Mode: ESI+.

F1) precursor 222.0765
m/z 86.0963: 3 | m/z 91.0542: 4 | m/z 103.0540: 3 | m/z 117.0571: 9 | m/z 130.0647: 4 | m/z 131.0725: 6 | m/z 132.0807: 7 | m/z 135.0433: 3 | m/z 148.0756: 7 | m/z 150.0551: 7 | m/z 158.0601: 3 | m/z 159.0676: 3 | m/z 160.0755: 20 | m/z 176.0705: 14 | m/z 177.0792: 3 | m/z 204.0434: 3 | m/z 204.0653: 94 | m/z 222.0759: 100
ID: Ion C11H12NO4+, likely [M+H]+ of C11H11NO4; structure open. Retention time: 99 s.
Peak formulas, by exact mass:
  91.0542: C7H7+ loss of C4H5NO4
  130.0647: C9H8N+ loss of C2H4O4
  132.0807: C9H10N+ loss of C2H2O4
  148.0756: C9H10NO+ loss of C2H2O3
  150.0551: C8H8NO2+ loss of C3H4O2
  160.0755: C10H10NO+ loss of CH2O3
  176.0705: C10H10NO2+ loss of CH2O2
  204.0653: C11H10NO3+ loss of H2O
  222.0759: precursor

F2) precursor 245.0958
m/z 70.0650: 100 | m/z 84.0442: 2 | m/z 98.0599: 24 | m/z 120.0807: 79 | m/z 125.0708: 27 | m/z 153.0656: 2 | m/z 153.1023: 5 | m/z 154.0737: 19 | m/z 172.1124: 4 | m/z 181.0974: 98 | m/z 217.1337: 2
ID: Ion C10H17N2O3S+, likely [M+H]+ of C10H16N2O3S; structure open. Retention time: 102 s.
Ranked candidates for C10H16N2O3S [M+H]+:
  Cyclo(L-Pro-OMet), C[S+]([O-])CCC1NC(=O)C2CCCN2C1=O (55%)
  something else (45%)
Peak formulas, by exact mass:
  70.0650: C4H8N+ loss of C6H9NO3S
  98.0599: C5H8NO+ loss of C5H9NO2S
  120.0807: C8H10N+ loss of C2H7NO3S
  125.0708: C6H9N2O+ loss of C4H8O2S
  153.1023: C8H13N2O+ loss of C2H4O2S
  154.0737: C7H10N2O2+•
  181.0974: C9H13N2O2+ loss of CH4OS

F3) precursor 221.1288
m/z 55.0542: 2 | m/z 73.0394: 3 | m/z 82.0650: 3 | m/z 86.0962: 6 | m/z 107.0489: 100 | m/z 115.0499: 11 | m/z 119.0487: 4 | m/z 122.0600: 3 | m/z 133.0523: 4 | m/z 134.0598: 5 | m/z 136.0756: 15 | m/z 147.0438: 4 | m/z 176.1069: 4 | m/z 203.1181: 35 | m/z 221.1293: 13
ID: Ion C12H17N2O2+, likely [M+H]+ of C12H16N2O2; structure open. Retention time: 102 s.
Peak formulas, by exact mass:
  86.0962: C5H12N+ loss of C7H5NO2
  107.0489: C7H7O+ loss of C5H10N2O
  115.0499: C4H7N2O2+ loss of C8H10
  134.0598: C8H8NO+ loss of C4H9NO
  136.0756: C8H10NO+ loss of C4H7NO
  147.0438: C9H7O2+ loss of C3H10N2
  203.1181: C12H15N2O+ loss of H2O
  221.1293: precursor

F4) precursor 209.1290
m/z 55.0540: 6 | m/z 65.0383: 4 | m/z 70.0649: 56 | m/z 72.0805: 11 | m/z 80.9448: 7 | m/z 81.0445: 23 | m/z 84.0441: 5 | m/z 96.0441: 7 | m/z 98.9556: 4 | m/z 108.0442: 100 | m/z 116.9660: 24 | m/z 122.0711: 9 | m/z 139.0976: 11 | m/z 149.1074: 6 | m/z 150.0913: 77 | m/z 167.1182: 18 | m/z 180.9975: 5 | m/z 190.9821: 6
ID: Ion formula C11H17N2O2+; adduct and structure open. Retention time: 105 s.
Peak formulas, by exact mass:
  55.0540: C4H7+ loss of C7H10N2O2
  70.0649: C4H8N+ loss of C7H9NO2
  72.0805: C4H10N+ loss of C7H7NO2
  81.0445: C4H5N2+ loss of C7H12O2
  84.0441: C4H6NO+ loss of C7H11NO
  96.0441: C5H6NO+ loss of C6H11NO
  108.0442: C6H6NO+ loss of C5H11NO
  149.1074: C9H13N2+ loss of C2H4O2
  150.0913: C9H12NO+ loss of C2H5NO
  167.1182: C9H15N2O+ loss of C2H2O

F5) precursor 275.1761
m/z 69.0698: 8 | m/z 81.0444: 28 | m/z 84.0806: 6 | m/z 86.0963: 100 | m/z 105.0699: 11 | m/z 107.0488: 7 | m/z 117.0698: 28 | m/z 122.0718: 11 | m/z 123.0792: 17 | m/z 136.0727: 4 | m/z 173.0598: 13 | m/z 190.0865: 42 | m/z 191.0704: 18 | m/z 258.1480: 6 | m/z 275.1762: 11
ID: Formula only (level 4): C16H22N2O2, [M+H]+. Retention time: 106 s.
Peak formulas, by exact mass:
  69.0698: C5H9+
  81.0444: C4H5N2+ loss of C12H18O2
  84.0806: C5H10N+ loss of C11H13NO2
  86.0963: C5H12N+ loss of C11H11NO2
  105.0699: C8H9+ loss of C8H14N2O2
  107.0488: C7H7O+ loss of C9H16N2O
  117.0698: C9H9+ loss of C7H14N2O2
  122.0718: C8H10O+•
  173.0598: C11H9O2+ loss of C5H14N2
  190.0865: C11H12NO2+ loss of C5H11N
  258.1480: C16H20NO2+ loss of NH3
  275.1762: precursor

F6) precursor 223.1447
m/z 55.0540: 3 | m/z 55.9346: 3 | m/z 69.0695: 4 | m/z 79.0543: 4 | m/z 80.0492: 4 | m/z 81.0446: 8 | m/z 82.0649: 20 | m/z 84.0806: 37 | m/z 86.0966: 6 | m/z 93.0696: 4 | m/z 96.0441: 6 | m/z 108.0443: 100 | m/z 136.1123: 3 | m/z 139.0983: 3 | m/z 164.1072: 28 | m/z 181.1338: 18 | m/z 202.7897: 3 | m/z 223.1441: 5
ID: Ion formula C12H19N2O2+; adduct and structure open. Retention time: 107 s.
Peak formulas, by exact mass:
  81.0446: C4H5N2+ loss of C8H14O2
  82.0649: C5H8N+ loss of C7H11NO2
  84.0806: C5H10N+ loss of C7H9NO2
  86.0966: C5H12N+ loss of C7H7NO2
  93.0696: C7H9+ loss of C5H10N2O2
  96.0441: C5H6NO+ loss of C7H13NO
  108.0443: C6H6NO+ loss of C6H13NO
  164.1072: C10H14NO+ loss of C2H5NO
  181.1338: C10H17N2O+ loss of C2H2O
  223.1441: precursor

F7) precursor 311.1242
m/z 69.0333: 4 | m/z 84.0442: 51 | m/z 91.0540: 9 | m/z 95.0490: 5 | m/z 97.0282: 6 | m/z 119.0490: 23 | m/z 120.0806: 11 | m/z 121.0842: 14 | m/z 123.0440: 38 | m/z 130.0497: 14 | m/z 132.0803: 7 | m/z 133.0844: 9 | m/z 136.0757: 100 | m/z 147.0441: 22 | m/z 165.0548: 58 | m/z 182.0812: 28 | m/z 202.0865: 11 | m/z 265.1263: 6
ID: [M+H]+ of C14H18N2O6. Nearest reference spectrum Glutamyltyrosine, NC(CCC(=O)NC(Cc1ccc(O)cc1)C(=O)O)C(=O)O; the fit is partial, so an isomer is as likely. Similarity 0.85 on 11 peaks. Retention time: 107 s.
Peak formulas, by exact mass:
  84.0442: C4H6NO+
  91.0540: C7H7+
  95.0490: C6H7O+
  119.0490: C8H7O+ loss of C6H12N2O5
  123.0440: C7H7O2+ loss of C7H12N2O4
  130.0497: C5H8NO3+ loss of C9H11NO3
  136.0757: C8H10NO+ loss of C6H9NO5
  147.0441: C9H7O2+ loss of C5H12N2O4
  165.0548: C9H9O3+ loss of C5H10N2O3
  182.0812: C9H12NO3+ loss of C5H7NO3
  202.0865: C12H12NO2+ loss of C2H7NO4

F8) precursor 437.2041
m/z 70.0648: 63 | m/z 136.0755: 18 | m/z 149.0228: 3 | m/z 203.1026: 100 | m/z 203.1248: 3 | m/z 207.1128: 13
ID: Ion C20H29N4O7+, likely [M+H]+ of C20H28N4O7; structure open. Retention time: 111 s.
Ranked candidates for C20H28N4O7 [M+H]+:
  CC(NC(=O)C(N)Cc1ccc(O)cc1)C(=O)N1CCCC1C(=O)NC(CO)C(=O)O (in silico) (10%)
  CC(N)C(=O)NC(Cc1ccc(O)cc1)C(=O)N1CCCC1C(=O)NC(CO)C(=O)O (in silico) (6%)
  something else (84%)
Peak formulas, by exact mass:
  70.0648: C4H8N+
  136.0755: C8H10NO+
  203.1026: C8H15N2O4+
  207.1128: C11H15N2O2+

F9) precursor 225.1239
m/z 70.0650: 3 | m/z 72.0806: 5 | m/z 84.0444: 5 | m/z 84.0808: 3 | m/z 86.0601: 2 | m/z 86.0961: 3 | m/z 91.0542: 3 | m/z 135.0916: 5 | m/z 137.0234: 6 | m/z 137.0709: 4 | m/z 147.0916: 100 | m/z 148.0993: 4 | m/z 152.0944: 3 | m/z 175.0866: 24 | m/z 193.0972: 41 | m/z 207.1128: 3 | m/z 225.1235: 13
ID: Ion C11H17N2O3+, likely [M+H]+ of C11H16N2O3; structure open. Retention time: 113 s.
Peak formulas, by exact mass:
  72.0806: C4H10N+ loss of C7H7NO3
  84.0444: C4H6NO+ loss of C7H11NO2
  135.0916: C8H11N2+ loss of C3H6O3
  137.0234: C7H5O3+ loss of C4H12N2
  137.0709: C7H9N2O+ loss of C4H8O2
  147.0916: C9H11N2+ loss of C2H6O3
  175.0866: C10H11N2O+ loss of CH6O2
  193.0972: C10H13N2O2+ loss of CH4O
  225.1235: precursor

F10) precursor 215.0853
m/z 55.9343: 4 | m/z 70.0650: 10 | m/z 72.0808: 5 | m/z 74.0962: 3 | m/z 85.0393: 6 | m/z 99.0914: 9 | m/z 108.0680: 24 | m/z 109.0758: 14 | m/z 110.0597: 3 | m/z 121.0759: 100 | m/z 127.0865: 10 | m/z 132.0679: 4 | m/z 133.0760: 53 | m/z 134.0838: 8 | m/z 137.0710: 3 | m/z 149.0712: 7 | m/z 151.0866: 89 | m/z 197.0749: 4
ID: Ion C9H15N2O2S+, likely [M+H]+ of C9H14N2O2S; structure open. Retention time: 115 s.
Peak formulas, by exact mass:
  70.0650: C4H8N+ loss of C5H7NO2S
  72.0808: C4H10N+ loss of C5H5NO2S
  85.0393: C3H5N2O+ loss of C6H10OS
  99.0914: C5H11N2+ loss of C4H4O2S
  108.0680: C6H8N2+•
  109.0758: C6H9N2+ loss of C3H6O2S
  121.0759: C7H9N2+ loss of C2H6O2S
  127.0865: C6H11N2O+ loss of C3H4OS
  133.0760: C8H9N2+ loss of CH6O2S
  149.0712: C8H9N2O+ loss of CH6OS
  151.0866: C8H11N2O+ loss of CH4OS

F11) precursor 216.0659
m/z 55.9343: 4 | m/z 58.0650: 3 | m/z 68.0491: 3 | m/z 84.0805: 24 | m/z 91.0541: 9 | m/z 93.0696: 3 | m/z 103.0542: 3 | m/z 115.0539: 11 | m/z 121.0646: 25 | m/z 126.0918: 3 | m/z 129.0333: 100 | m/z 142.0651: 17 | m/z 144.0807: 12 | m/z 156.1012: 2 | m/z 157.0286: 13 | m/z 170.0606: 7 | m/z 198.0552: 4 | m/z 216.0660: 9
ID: Ion formula C12H10NO3+; adduct and structure open. Retention time: 116 s.
Peak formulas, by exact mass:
  91.0541: C7H7+ loss of C5H3NO3
  115.0539: C9H7+ loss of C3H3NO3
  129.0333: C9H5O+ loss of C3H5NO2
  142.0651: C10H8N+ loss of C2H2O3
  144.0807: C10H10N+ loss of C2O3
  170.0606: C11H8NO+ loss of CH2O2
  216.0660: precursor

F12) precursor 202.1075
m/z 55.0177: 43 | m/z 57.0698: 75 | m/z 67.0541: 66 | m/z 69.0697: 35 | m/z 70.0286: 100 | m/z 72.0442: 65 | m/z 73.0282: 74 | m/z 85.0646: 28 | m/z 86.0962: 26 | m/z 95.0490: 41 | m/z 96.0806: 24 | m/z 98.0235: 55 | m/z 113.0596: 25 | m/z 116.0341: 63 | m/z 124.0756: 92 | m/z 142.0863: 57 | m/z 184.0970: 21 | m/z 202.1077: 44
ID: Ion formula C9H16NO4+; adduct and structure open. Retention time: 117 s.
Peak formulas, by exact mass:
  55.0177: C3H3O+ loss of C6H13NO3
  57.0698: C4H9+ loss of C5H7NO4
  67.0541: C5H7+ loss of C4H9NO4
  69.0697: C5H9+ loss of C4H7NO4
  70.0286: C3H4NO+ loss of C6H12O3
  72.0442: C3H6NO+ loss of C6H10O3
  73.0282: C3H5O2+ loss of C6H11NO2
  85.0646: C5H9O+ loss of C4H7NO3
  86.0962: C5H12N+ loss of C4H4O4
  95.0490: C6H7O+ loss of C3H9NO3
  96.0806: C6H10N+ loss of C3H6O4
  98.0235: C4H4NO2+ loss of C5H12O2
  113.0596: C6H9O2+ loss of C3H7NO2
  116.0341: C4H6NO3+ loss of C5H10O
  124.0756: C7H10NO+ loss of C2H6O3
  142.0863: C7H12NO2+ loss of C2H4O2
  184.0970: C9H14NO3+ loss of H2O
  202.1077: precursor

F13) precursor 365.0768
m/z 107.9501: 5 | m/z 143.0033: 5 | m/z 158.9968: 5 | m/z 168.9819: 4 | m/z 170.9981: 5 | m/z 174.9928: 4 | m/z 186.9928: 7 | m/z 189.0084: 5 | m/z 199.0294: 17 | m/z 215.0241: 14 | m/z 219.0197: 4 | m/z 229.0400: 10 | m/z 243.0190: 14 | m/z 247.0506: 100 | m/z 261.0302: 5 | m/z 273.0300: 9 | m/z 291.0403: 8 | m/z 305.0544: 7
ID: Unknown. Retention time: 117 s.

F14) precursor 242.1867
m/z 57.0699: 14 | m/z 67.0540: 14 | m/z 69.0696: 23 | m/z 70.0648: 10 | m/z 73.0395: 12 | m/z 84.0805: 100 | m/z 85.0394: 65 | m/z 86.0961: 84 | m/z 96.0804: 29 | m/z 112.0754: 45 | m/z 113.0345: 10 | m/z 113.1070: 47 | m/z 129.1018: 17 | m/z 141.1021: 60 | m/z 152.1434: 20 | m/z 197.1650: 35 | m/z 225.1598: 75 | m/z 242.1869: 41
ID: Ion C12H24N3O2+, likely [M+H]+ of C12H23N3O2; structure open. Retention time: 119 s.
Ranked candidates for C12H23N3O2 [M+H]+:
  3-(4-aminobutyl)-6-(2-methylpropyl)piperazine-2,5-dione, CC(C)CC1NC(=O)C(CCCCN)NC1=O (34%)
  3-(4-aminobutyl)-6-[(2S)-butan-2-yl]piperazine-2,5-dione, CCC(C)C1NC(=O)C(CCCCN)NC1=O (in silico) (12%)
  something else (54%)
Peak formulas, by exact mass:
  57.0699: C4H9+ loss of C8H15N3O2
  67.0540: C5H7+ loss of C7H17N3O2
  69.0696: C5H9+ loss of C7H15N3O2
  70.0648: C4H8N+ loss of C8H16N2O2
  73.0395: C2H5N2O+ loss of C10H19NO
  84.0805: C5H10N+ loss of C7H14N2O2
  85.0394: C3H5N2O+ loss of C9H19NO
  86.0961: C5H12N+ loss of C7H12N2O2
  96.0804: C6H10N+ loss of C6H14N2O2
  112.0754: C6H10NO+ loss of C6H14N2O
  113.0345: C4H5N2O2+ loss of C8H19N
  113.1070: C6H13N2+ loss of C6H11NO2
  129.1018: C6H13N2O+ loss of C6H11NO
  141.1021: C7H13N2O+ loss of C5H11NO
  152.1434: C10H18N+ loss of C2H6N2O2
  197.1650: C11H21N2O+ loss of CH3NO
  225.1598: C12H21N2O2+ loss of NH3
  242.1869: precursor

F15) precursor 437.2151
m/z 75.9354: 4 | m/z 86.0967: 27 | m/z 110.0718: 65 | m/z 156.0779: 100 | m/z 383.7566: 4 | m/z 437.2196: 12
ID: Ion formula C19H29N6O6+; adduct and structure open. Class: Polypeptides. Retention time: 120 s.
Peak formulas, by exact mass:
  86.0967: C5H12N+
  110.0718: C5H8N3+

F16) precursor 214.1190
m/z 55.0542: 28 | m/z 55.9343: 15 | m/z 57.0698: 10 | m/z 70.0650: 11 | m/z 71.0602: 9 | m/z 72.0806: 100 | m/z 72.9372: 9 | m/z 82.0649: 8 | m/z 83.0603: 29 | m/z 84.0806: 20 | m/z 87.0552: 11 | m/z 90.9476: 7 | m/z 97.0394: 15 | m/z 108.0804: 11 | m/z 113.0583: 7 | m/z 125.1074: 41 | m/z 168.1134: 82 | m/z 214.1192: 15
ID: Ion C9H16N3O3+, likely [M+H]+ of C9H15N3O3; structure open. Class: Carboxylic acids and derivatives. Retention time: 120 s.
Peak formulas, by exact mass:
  55.0542: C4H7+ loss of C5H9N3O3
  57.0698: C4H9+ loss of C5H7N3O3
  70.0650: C4H8N+ loss of C5H8N2O3
  71.0602: C3H7N2+ loss of C6H9NO3
  72.0806: C4H10N+ loss of C5H6N2O3
  82.0649: C5H8N+ loss of C4H8N2O3
  83.0603: C4H7N2+ loss of C5H9NO3
  84.0806: C5H10N+ loss of C4H6N2O3
  87.0552: C3H7N2O+ loss of C6H9NO2
  97.0394: C4H5N2O+ loss of C5H11NO2
  108.0804: C7H10N+ loss of C2H6N2O3
  125.1074: C7H13N2+ loss of C2H3NO3
  168.1134: C8H14N3O+ loss of CH2O2
  214.1192: precursor

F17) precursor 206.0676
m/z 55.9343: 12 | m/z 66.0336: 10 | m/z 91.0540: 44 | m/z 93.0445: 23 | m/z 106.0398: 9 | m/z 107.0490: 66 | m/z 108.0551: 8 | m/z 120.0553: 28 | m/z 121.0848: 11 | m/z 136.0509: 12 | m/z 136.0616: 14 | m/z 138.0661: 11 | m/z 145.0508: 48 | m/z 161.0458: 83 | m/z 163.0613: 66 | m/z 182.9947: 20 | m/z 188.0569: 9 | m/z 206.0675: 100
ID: Ion C8H8N5O2+, likely [M+H]+ of C8H7N5O2; structure open. Retention time: 121 s.
Ranked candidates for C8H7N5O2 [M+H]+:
  6-acetyl-2-amino-3H-pteridin-4-one, CC(=O)c1cnc2nc(N)[nH]c(=O)c2n1 (14%)
  fpreQ1, NC1=NC(=O)C2=C(CNC=O)C=NC2=N1 (4%)
  something else (82%)
Peak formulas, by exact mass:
  66.0336: C4H4N+ loss of C4H4N4O2
  93.0445: C5H5N2+ loss of C3H3N3O2
  106.0398: C5H4N3+ loss of C3H4N2O2
  120.0553: C6H6N3+ loss of C2H2N2O2
  136.0509: C6H6N3O+ loss of C2H2N2O
  136.0616: C5H6N5+ loss of C3H2O2
  138.0661: C6H8N3O+ loss of C2N2O
  145.0508: C7H5N4+ loss of CH3NO2
  161.0458: C7H5N4O+ loss of CH3NO
  163.0613: C7H7N4O+ loss of HNCO
  188.0569: C8H6N5O+ loss of H2O
  206.0675: precursor

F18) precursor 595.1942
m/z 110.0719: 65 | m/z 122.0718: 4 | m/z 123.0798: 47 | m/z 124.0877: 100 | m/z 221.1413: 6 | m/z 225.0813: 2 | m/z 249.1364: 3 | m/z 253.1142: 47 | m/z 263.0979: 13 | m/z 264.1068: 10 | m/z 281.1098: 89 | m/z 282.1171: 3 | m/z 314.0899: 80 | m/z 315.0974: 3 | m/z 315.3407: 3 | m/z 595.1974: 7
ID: Not annotated. Retention time: 122 s.

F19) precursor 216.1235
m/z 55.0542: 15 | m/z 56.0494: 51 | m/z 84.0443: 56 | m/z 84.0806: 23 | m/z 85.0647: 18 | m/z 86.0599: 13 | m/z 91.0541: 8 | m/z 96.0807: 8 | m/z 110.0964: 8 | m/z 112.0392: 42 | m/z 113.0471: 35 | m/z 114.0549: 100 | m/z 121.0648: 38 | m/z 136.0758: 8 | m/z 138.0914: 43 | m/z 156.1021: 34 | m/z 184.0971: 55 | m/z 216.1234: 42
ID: Ion formula C10H18NO4+; adduct and structure open. Retention time: 124 s.
Peak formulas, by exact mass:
  55.0542: C4H7+ loss of C6H11NO4
  56.0494: C3H6N+ loss of C7H12O4
  84.0443: C4H6NO+ loss of C6H12O3
  84.0806: C5H10N+ loss of C5H8O4
  85.0647: C5H9O+ loss of C5H9NO3
  86.0599: C4H8NO+ loss of C6H10O3
  91.0541: C7H7+ loss of C3H11NO4
  96.0807: C6H10N+ loss of C4H8O4
  110.0964: C7H12N+ loss of C3H6O4
  112.0392: C5H6NO2+ loss of C5H12O2
  114.0549: C5H8NO2+ loss of C5H10O2
  121.0648: C8H9O+ loss of C2H9NO3
  136.0758: C8H10NO+ loss of C2H8O3
  138.0914: C8H12NO+ loss of C2H6O3
  156.1021: C8H14NO2+ loss of C2H4O2
  184.0971: C9H14NO3+ loss of CH4O
  216.1234: precursor

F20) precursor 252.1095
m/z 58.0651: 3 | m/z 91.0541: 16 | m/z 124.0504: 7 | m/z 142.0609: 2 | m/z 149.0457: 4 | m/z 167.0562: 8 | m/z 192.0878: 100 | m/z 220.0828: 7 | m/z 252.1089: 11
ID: Ion C10H14N5O3+, likely [M+H]+ of C10H13N5O3; structure open. Retention time: 126 s.
Peak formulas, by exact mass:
  91.0541: C7H7+ loss of C3H7N5O3
  124.0504: C5H6N3O+ loss of C5H8N2O2
  149.0457: C6H5N4O+ loss of C4H9NO2
  167.0562: C6H7N4O2+ loss of C4H7NO
  192.0878: C8H10N5O+ loss of C2H4O2
  220.0828: C9H10N5O2+ loss of CH4O
  252.1089: precursor

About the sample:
Source: Escherichia coli
MS platform: Orbitrap ID-X
Preparation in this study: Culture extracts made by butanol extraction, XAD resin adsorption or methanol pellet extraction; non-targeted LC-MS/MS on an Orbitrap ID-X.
Extract: butanol
Method: Orbitrap ID-X LC-MS/MS
Dataset: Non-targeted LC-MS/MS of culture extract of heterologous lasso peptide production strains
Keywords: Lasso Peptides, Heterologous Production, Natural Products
